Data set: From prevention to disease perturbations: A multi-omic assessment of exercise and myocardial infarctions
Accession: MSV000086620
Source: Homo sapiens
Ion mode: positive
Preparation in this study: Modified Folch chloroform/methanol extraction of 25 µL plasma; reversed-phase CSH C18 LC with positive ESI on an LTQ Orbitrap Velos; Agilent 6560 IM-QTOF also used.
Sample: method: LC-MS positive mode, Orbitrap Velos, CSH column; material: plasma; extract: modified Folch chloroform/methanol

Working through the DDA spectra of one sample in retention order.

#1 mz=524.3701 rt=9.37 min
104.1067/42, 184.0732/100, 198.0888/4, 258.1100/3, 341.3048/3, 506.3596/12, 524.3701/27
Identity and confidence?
Main product ions: 506.3596 C26H53NO6P+, 184.0732 C5H15NO4P+, 104.1067 C5H14NO+. Fragments are those of a lysophosphatidylcholine. Mass fits LPC 18:0, C26H54NO7P, as [M+H]+.

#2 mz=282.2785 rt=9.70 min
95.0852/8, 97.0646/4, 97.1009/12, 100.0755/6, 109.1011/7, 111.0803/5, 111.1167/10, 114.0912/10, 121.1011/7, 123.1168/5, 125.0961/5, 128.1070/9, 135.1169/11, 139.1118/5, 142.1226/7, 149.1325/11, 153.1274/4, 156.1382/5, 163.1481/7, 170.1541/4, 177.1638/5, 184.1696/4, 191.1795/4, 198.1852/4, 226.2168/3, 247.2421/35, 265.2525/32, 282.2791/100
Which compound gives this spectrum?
Fragment formulas: 265.2525 C18H33O+, 247.2421 C18H31+, 149.1325 C11H17+, 135.1169 C10H15+, 114.0912 C6H12NO+, 97.1009 C7H13+. [M+H]+ of FA 18:1 amide, C18H35NO; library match, given at the level the spectrum supports. (fatty acid amide)

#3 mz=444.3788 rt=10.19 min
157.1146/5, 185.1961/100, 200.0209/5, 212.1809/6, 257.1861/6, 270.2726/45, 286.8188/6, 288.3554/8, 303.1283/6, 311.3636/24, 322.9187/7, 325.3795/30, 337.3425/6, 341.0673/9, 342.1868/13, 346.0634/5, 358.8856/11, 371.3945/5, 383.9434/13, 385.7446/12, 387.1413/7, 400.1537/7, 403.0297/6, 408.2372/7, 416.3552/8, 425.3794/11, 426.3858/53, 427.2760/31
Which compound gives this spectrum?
No annotation.

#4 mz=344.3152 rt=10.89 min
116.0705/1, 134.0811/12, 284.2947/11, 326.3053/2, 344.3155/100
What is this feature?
Assigned ions: 326.3053 C20H40NO2+, 284.2947 C18H38NO+, 134.0811 C5H12NO3+. Ion formula C20H42NO3+; adduct and structure open. Confidence 0.99.

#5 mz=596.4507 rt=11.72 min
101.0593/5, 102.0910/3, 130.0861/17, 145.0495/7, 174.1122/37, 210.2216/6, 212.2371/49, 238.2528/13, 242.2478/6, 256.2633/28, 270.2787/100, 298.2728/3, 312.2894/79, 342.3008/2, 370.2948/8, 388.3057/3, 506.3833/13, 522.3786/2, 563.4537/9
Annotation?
Fragments: 312.2894 C19H38NO2+, 270.2787 C17H36NO+, 212.2371 C14H30N+, 174.1122 C8H16NO3+. Best ion formula, uncertain: C34H62NO7+. Confidence 0.80.

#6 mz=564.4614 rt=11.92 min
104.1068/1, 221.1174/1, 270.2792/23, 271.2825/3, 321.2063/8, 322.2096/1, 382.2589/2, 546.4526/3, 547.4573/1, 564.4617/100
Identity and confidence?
Fragment formulas: 321.2063 C19H29O4+, 270.2792 C17H36NO+. Level 4: C34H61NO5 | [M+H]+.

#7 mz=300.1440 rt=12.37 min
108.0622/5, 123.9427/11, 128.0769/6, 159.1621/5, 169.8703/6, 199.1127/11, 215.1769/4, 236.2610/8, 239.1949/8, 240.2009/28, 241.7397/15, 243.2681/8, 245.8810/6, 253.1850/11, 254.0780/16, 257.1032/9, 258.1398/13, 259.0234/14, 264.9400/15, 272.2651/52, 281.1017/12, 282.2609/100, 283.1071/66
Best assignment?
No confident match or formula.

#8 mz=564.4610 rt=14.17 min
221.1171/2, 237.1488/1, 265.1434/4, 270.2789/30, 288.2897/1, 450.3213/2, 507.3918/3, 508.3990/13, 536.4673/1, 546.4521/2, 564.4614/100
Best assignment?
Assigned ions: 546.4521 C34H60NO4+, 508.3990 C30H54NO5+, 450.3213 C26H44NO5+, 270.2789 C17H36NO+, 265.1434 C15H21O4+, 221.1171 C13H17O3+. Formula C34H61NO5 ([M+H]+), rings plus double bonds: 5. No structure assigned.

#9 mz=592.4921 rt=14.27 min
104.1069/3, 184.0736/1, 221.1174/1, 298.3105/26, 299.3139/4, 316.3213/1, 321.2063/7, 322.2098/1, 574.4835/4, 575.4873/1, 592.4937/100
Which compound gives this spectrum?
Fragment formulas: 321.2063 C19H29O4+, 298.3105 C19H40NO+. C36H66NO5+ fits the precursor and fragments; [M+H]+ of C36H65NO5. Structure not assigned.

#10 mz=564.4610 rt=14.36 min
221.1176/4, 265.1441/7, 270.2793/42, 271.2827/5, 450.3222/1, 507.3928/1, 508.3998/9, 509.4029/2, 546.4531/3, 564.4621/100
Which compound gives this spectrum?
Peaks explained: 508.3998 C30H54NO5+, 270.2793 C17H36NO+, 265.1441 C15H21O4+, 221.1176 C13H17O3+. Best formula C34H61NO5 as [M+H]+; not identified further.

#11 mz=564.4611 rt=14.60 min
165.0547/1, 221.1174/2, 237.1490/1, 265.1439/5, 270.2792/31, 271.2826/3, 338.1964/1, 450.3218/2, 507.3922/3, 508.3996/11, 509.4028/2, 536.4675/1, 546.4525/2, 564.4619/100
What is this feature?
Ion C34H62NO5+; neutral C34H61NO5, RDBE 5; structure open.

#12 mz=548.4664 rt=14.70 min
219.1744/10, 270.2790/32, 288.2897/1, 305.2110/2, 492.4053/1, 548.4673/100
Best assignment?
Fragment formulas: 270.2790 C17H36NO+, 219.1744 C15H23O+. Formula only (level 4): ion C34H62NO4+; adduct uncertain.
